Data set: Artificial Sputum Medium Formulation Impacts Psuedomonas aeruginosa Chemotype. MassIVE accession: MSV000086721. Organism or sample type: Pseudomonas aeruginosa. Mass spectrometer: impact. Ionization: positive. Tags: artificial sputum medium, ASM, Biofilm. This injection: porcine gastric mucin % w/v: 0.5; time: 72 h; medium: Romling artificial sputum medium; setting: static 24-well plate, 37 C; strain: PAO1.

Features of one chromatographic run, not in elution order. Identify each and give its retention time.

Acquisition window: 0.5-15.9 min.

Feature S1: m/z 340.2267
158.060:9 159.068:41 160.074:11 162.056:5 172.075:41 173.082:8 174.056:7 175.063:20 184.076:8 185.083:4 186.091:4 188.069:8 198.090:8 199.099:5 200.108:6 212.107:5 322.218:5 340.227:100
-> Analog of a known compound (CCCCCC=CCc1c(C)c(O)c2ccccc2[n+]1[O-]); mass difference +54.0470, +C4H6. (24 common, 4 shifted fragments) Formula C22H29NO2, [M+H]+. The formula is firmer than the structure. Eluted at 412 s.
Peak formulas, by exact mass: 340.227 = C22H30NO2+ precursor; 212.107 = C14H14NO+; 200.108 = C13H14NO+; 199.099 = C13H13NO+•; 198.090 = C13H12NO+; 188.069 = C11H10NO2+; 186.091 = C12H12NO+; 184.076 = C12H10NO+; 175.063 = C10H9NO2+•; 174.056 = C10H8NO2+; 173.082 = C11H11NO+•; 172.075 = C11H10NO+; 162.056 = C9H8NO2+; 159.068 = C10H9NO+•; 158.060 = C10H8NO+

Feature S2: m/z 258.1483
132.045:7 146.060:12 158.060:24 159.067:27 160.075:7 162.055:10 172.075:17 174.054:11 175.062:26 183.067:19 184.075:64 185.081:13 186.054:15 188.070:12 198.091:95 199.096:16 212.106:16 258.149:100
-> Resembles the [M+H]+ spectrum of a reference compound (CCCCCC=CCc1c(C)c(O)c2ccccc2[n+]1[O-], m/z 286.1802); the precursor differs by -C2H4. (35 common, 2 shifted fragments) Ion C16H20NO2+, neutral C16H19NO2. Eluted at 310 s.
Peak formulas, by exact mass: 258.149 = C16H20NO2+ precursor; 212.106 = C14H14NO+ loss of C2H6O; 198.091 = C13H12NO+ loss of C3H8O; 188.070 = C11H10NO2+ loss of C5H10; 186.054 = C11H8NO2+ loss of C5H12; 184.075 = C12H10NO+ loss of C4H10O; 183.067 = C12H9NO+•; 175.062 = C10H9NO2+•; 174.054 = C10H8NO2+ loss of C6H12; 172.075 = C11H10NO+ loss of C5H10O; 162.055 = C9H8NO2+ loss of C7H12; 160.075 = C10H10NO+ loss of C6H10O; 159.067 = C10H9NO+•; 158.060 = C10H8NO+; 146.060 = C9H8NO+; 132.045 = C8H6NO+

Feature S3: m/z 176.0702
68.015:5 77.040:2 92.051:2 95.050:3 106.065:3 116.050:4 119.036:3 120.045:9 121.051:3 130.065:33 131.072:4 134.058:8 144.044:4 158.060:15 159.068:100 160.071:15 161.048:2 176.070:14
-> Ion C10H10NO2+, likely [M+H]+ of C10H9NO2; structure open. Class: Quinolines and derivatives. Estimated probability 0.98. Eluted at 163 s.
Peak formulas, by exact mass: 176.070 = C10H10NO2+ precursor; 159.068 = C10H9NO+•; 158.060 = C10H8NO+ loss of H2O; 144.044 = C9H6NO+ loss of CH4O; 130.065 = C9H8N+ loss of CH2O2; 120.045 = C7H6NO+ loss of C3H4O
Candidates for C10H9NO2 [M+H]+, with the chance of each: 1-hydroxy-2-methylquinolin-4-one, Cc1cc(=O)c2ccccc2n1O (46%); other (54%)

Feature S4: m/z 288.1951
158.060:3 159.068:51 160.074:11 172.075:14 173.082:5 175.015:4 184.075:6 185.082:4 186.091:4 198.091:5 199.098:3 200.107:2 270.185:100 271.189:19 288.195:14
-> Composition C18H26NO2+; not identified further. Estimated probability 1.00. Eluted at 303 s.
Peak formulas, by exact mass: 288.195 = C18H26NO2+ precursor; 270.185 = C18H24NO+ loss of H2O; 186.091 = C12H12NO+; 172.075 = C11H10NO+; 159.068 = C10H9NO+•

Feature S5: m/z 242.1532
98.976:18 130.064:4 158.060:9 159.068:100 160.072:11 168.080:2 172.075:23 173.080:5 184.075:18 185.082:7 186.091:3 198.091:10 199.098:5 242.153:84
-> Composition C16H20NO+; not identified further. Estimated probability 1.00. Eluted at 308 s.
Peak formulas, by exact mass: 242.153 = C16H20NO+ precursor; 198.091 = C13H12NO+ loss of C3H8; 184.075 = C12H10NO+ loss of C4H10; 172.075 = C11H10NO+ loss of C5H10; 159.068 = C10H9NO+•; 158.060 = C10H8NO+ loss of C6H12; 130.064 = C9H8N+

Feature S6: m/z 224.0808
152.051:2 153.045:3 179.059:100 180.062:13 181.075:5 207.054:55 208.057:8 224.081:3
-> Neutral formula C13H9N3O ([M+H]+); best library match phenazine-1-carboxamide, SMILES NC(=O)c1cccc2nc3ccccc3nc12. Eluted at 238 s.
Peak formulas, by exact mass: 224.081 = C13H10N3O+ precursor; 207.054 = C13H7N2O+ loss of NH3; 179.059 = C12H7N2+ loss of CH3NO

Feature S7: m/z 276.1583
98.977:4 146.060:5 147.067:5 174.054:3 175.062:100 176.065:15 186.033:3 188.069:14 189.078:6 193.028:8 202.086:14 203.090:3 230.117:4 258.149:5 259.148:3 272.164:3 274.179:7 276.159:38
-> Ion C16H22NO3+, likely [M+H]+ of C16H21NO3; structure open. Estimated probability 0.96. Eluted at 356 s.
Peak formulas, by exact mass: 276.159 = C16H22NO3+ precursor; 258.149 = C16H20NO2+ loss of H2O; 202.086 = C12H12NO2+ loss of C4H10O; 188.069 = C11H10NO2+ loss of C5H12O; 175.062 = C10H9NO2+•; 146.060 = C9H8NO+
Candidates for C16H21NO3 [M+H]+, with the chance of each: CCCCCCCc1c(O)c(O)c2ccccc2[n+]1[O-] (in silico) (10%); 3-hydroxy-2-(7-hydroxyheptyl)-1H-quinolin-4-one, OCCCCCCCc1nc2ccccc2c(O)c1O (in silico) (3%); other (87%)

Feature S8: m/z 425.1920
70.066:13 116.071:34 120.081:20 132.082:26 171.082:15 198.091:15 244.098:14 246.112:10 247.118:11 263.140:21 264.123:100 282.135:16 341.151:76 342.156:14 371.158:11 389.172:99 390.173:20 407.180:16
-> Ion C20H29N2O8+, likely [M+H]+ of C20H28N2O8; structure open. Estimated probability 0.94. Eluted at 148 s.
Peak formulas, by exact mass: 407.180 = C20H27N2O7+ loss of H2O; 389.172 = C20H25N2O6+ loss of 2 H2O; 371.158 = C20H23N2O5+ loss of 3 H2O; 341.151 = C19H21N2O4+ loss of CH8O4; 282.135 = C17H18N2O2+•; 264.123 = C14H18NO4+; 263.140 = C14H19N2O3+; 247.118 = C11H19O6+; 246.112 = C14H16NO3+; 244.098 = C17H12N2+•; 198.091 = C13H12NO+; 132.082 = C9H10N+; 120.081 = C8H10N+; 116.071 = C5H10NO2+; 70.066 = C4H8N+
Candidates for C20H28N2O8 [M+H]+, with the chance of each: O=C(CNC(Cc1ccccc1)C(=O)N1CCCC1C(=O)O)C(O)C(O)C(O)CO (in silico) (19%); O=C(O)C1CCCN1C(=O)C(Cc1ccccc1)NCC1(O)OC(CO)C(O)C1O (in silico) (4%); other (77%)

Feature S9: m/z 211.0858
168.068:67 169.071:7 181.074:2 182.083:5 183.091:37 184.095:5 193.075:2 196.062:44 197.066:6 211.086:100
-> Pyocyanin, C13H10N2O, [M+H]+, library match (level 2). SMILES Cn1c2cccc(=O)c-2nc2ccccc21. Eluted at 113 s.
Peak formulas, by exact mass: 211.086 = C13H11N2O+ precursor; 196.062 = C12H8N2O+•; 193.075 = C13H9N2+ loss of H2O; 183.091 = C12H11N2+ loss of CO; 168.068 = C11H8N2+•

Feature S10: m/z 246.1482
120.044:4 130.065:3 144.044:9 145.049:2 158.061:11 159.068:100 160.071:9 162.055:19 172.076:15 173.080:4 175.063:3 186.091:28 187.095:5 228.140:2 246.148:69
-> Ion C15H20NO2+, likely [M+H]+ of C15H19NO2; structure open. Estimated probability 1.00. Eluted at 297 s.
Peak formulas, by exact mass: 246.148 = C15H20NO2+ precursor; 186.091 = C12H12NO+ loss of C3H8O; 172.076 = C11H10NO+ loss of C4H10O; 162.055 = C9H8NO2+ loss of C6H12; 159.068 = C10H9NO+•; 158.061 = C10H8NO+ loss of C5H12O; 144.044 = C9H6NO+
Candidates for C15H19NO2 [M+H]+, with the chance of each: 2-hexyl-1-hydroxyquinolin-4-one, CCCCCCc1cc(=O)c2ccccc2n1O (47%); other (53%)

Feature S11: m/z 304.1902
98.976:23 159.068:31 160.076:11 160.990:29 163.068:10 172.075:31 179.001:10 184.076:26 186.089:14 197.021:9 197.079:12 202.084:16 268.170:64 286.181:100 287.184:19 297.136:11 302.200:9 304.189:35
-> Composition C18H26NO3+; not identified further. Estimated probability 0.95. Eluted at 237 s.
Peak formulas, by exact mass: 304.189 = C18H26NO3+ precursor; 286.181 = C18H24NO2+ loss of H2O; 268.170 = C18H22NO+ loss of 2 H2O; 172.075 = C11H10NO+; 160.076 = C10H10NO+; 159.068 = C10H9NO+•

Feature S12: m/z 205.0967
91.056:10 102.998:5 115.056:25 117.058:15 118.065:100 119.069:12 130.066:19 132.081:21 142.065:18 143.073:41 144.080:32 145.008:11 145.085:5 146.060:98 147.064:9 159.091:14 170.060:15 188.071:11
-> Neutral formula C11H12N2O2 ([M+H]+); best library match Tryptophan, SMILES NC(Cc1c[nH]c2ccccc12)C(=O)O. Eluted at 77 s.
Peak formulas, by exact mass: 188.071 = C11H10NO2+ loss of NH3; 170.060 = C11H8NO+ loss of H2O + NH3; 159.091 = C10H11N2+ tryptophan immonium; 146.060 = C9H8NO+ loss of C2H5NO; 144.080 = C10H10N+ loss of CH3NO2; 143.073 = C10H9N+•; 142.065 = C10H8N+ loss of CH5NO2; 132.081 = C9H10N+ (*Cc1c[nH]c2ccccc12); 130.066 = C9H8N+ indolylmethyl (quinolinium); 118.065 = C8H8N+ (*c1c[nH]c2ccccc12); 117.058 = C8H7N+•

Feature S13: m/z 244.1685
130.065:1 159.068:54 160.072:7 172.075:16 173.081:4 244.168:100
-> C16H21NO, seen as [M+H]+; assigned to HHQ, CCCCCCCc1cc(=O)c2ccccc2[nH]1. Estimated probability 1.00. Eluted at 319 s.
Peak formulas, by exact mass: 244.168 = C16H22NO+ precursor; 172.075 = C11H10NO+ (*CCc1cc(=O)c2ccccc2[nH]1); 159.068 = C10H9NO+•
Candidates for C16H21NO [M+H]+, with the chance of each: HHQ, CCCCCCCc1cc(=O)c2ccccc2[nH]1 (100%); other (0%)

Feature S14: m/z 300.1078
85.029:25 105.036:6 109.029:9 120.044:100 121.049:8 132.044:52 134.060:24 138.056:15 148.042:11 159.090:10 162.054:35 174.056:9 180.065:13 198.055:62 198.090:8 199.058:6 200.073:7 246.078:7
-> Ion C13H18NO7+, likely [M+H]+ of C13H17NO7; structure open. Estimated probability 0.97. Eluted at 146 s.
Peak formulas, by exact mass: 198.055 = C12H8NO2+; 180.065 = C9H10NO3+; 162.054 = C9H8NO2+; 134.060 = C8H8NO+; 132.044 = C8H6NO+; 120.044 = C7H6NO+; 109.029 = C6H5O2+; 85.029 = C4H5O2+
Candidates for C13H17NO7 [M+H]+, with the chance of each: O=C(O)c1ccccc1NC1OC(CO)C(O)C(O)C1O (41%); 2-[(3,4,5,6-tetrahydroxy-2-oxohexyl)amino]benzoic acid, O=C(O)c1ccccc1NCC(=O)C(O)C(O)C(O)CO (14%); other (45%)

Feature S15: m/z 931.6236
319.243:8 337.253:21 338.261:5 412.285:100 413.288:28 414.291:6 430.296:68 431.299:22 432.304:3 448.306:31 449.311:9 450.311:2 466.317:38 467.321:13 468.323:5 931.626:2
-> Composition C52H87N2O12+; not identified further. Estimated probability 1.00. Eluted at 284 s.
Peak formulas, by exact mass: 931.626 = C52H87N2O12+ precursor; 466.317 = C26H44NO6+; 448.306 = C26H42NO5+; 430.296 = C26H40NO4+; 412.285 = C26H38NO3+; 337.253 = C24H33O+; 319.243 = C24H31+

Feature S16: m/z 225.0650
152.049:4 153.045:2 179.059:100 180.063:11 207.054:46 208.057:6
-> C13H8N2O2, seen as [M+H]+. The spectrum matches phenazine-1-carboxylic acid, c1cccc2nc3cccc(C(=O)O)c3nc12 (MSI level 2). Isomers are not excluded. Eluted at 264 s.
Peak formulas, by exact mass: 207.054 = C13H7N2O+ loss of H2O; 179.059 = C12H7N2+ loss of CH2O2; 152.049 = C11H6N+ loss of C2H3NO2

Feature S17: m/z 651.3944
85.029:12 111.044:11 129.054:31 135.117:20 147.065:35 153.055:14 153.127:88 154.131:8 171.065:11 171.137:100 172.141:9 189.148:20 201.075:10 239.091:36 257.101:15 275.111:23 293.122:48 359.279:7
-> Ion C32H59O13+, likely [M+H]+ of C32H58O13; structure open. Class: Fatty Acyls. Estimated probability 1.00. Eluted at 405 s.
Peak formulas, by exact mass: 359.279 = C20H39O5+; 293.122 = C12H21O8+; 275.111 = C12H19O7+; 257.101 = C12H17O6+; 239.091 = C12H15O5+; 201.075 = C9H13O5+; 189.148 = C10H21O3+; 171.137 = C10H19O2+; 171.065 = C8H11O4+; 153.127 = C10H17O+; 153.055 = C8H9O3+; 147.065 = C6H11O4+; 135.117 = C10H15+; 129.054 = C6H9O3+; 111.044 = C6H7O2+; 85.029 = C4H5O2+
Candidates for C32H58O13 [M+H]+, with the chance of each: Rha-Rha-C10-C10, CCCCCCCC(CC(=O)O)OC(=O)CC(CCCCCCC)OC1OC(C)C(O)C(O)C1OC1OC(C)C(O)C(O)C1O (49%); CCCCCCCC(CC(=O)O)OC(=O)CC(CCCCCCC)OC1OC(C)C(O)C(OC2OC(C)C(O)C(O)C2O)C1O (8%); other (43%)

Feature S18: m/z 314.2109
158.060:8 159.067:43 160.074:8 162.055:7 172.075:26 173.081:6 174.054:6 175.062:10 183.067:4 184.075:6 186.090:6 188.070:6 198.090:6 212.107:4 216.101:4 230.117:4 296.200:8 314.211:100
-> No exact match. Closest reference: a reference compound, CCCCCC=CCc1c(C)c(O)c2ccccc2[n+]1[O-] ([M+H]+ 286.1802), shifted by +28.0313 (+C2H4). (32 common, 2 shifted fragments) Formula C20H27NO2, [M+H]+. The formula is firmer than the structure. Eluted at 393 s.
Peak formulas, by exact mass: 314.211 = C20H28NO2+ precursor; 296.200 = C20H26NO+ loss of H2O; 230.117 = C14H16NO2+ loss of C6H12; 216.101 = C13H14NO2+ loss of C7H14; 212.107 = C14H14NO+; 198.090 = C13H12NO+; 188.070 = C11H10NO2+; 186.090 = C12H12NO+; 184.075 = C12H10NO+; 175.062 = C10H9NO2+•; 174.054 = C10H8NO2+; 172.075 = C11H10NO+; 162.055 = C9H8NO2+; 159.067 = C10H9NO+•; 158.060 = C10H8NO+

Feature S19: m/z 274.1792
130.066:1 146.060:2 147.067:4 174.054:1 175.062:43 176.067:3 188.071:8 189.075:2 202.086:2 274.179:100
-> Ion C17H24NO2+, likely [M+H]+ of C17H23NO2; structure open. Class: Quinolines and derivatives. Estimated probability 0.99. Eluted at 369 s.
Peak formulas, by exact mass: 274.179 = C17H24NO2+ precursor; 202.086 = C12H12NO2+ loss of C5H12; 188.071 = C11H10NO2+ loss of C6H14; 175.062 = C10H9NO2+•; 146.060 = C9H8NO+
Candidates for C17H23NO2 [M+H]+, with the chance of each: 3-hydroxy-2-octyl-1H-quinolin-4-one, CCCCCCCCc1nc2ccccc2c(O)c1O (in silico) (10%); CCCCCCCc1[nH]c2ccccc2c(=O)c1OC (in silico) (3%); other (87%)

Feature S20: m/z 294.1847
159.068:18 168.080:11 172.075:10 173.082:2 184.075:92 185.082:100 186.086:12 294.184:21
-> Formula C20H23NO ([M+H]+), rings plus double bonds: 10. No structure assigned. Eluted at 368 s.
Peak formulas, by exact mass: 294.184 = C20H24NO+ precursor; 185.082 = C12H11NO+•; 184.075 = C12H10NO+; 172.075 = C11H10NO+; 168.080 = C12H10N+; 159.068 = C10H9NO+•

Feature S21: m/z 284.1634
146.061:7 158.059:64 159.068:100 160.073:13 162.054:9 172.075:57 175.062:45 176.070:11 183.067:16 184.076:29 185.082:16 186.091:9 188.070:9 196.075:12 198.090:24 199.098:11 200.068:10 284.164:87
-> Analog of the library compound (CCCCCC=CCc1c(C)c(O)c2ccccc2[n+]1[O-]); mass difference -2.0157, -H2. 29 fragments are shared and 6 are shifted. Ion C18H22NO2+, neutral C18H21NO2. Likely change: two fewer hydrogens (one more ring or double bond). The formula is firmer than the structure. Eluted at 319 s.
Peak formulas, by exact mass: 284.164 = C18H22NO2+ precursor; 199.098 = C13H13NO+•; 196.075 = C13H10NO+ loss of C5H12O; 188.070 = C11H10NO2+ loss of C7H12; 186.091 = C12H12NO+ loss of C6H10O; 184.076 = C12H10NO+; 183.067 = C12H9NO+•; 176.070 = C10H10NO2+; 175.062 = C10H9NO2+•; 172.075 = C11H10NO+; 162.054 = C9H8NO2+; 159.068 = C10H9NO+•; 158.059 = C10H8NO+
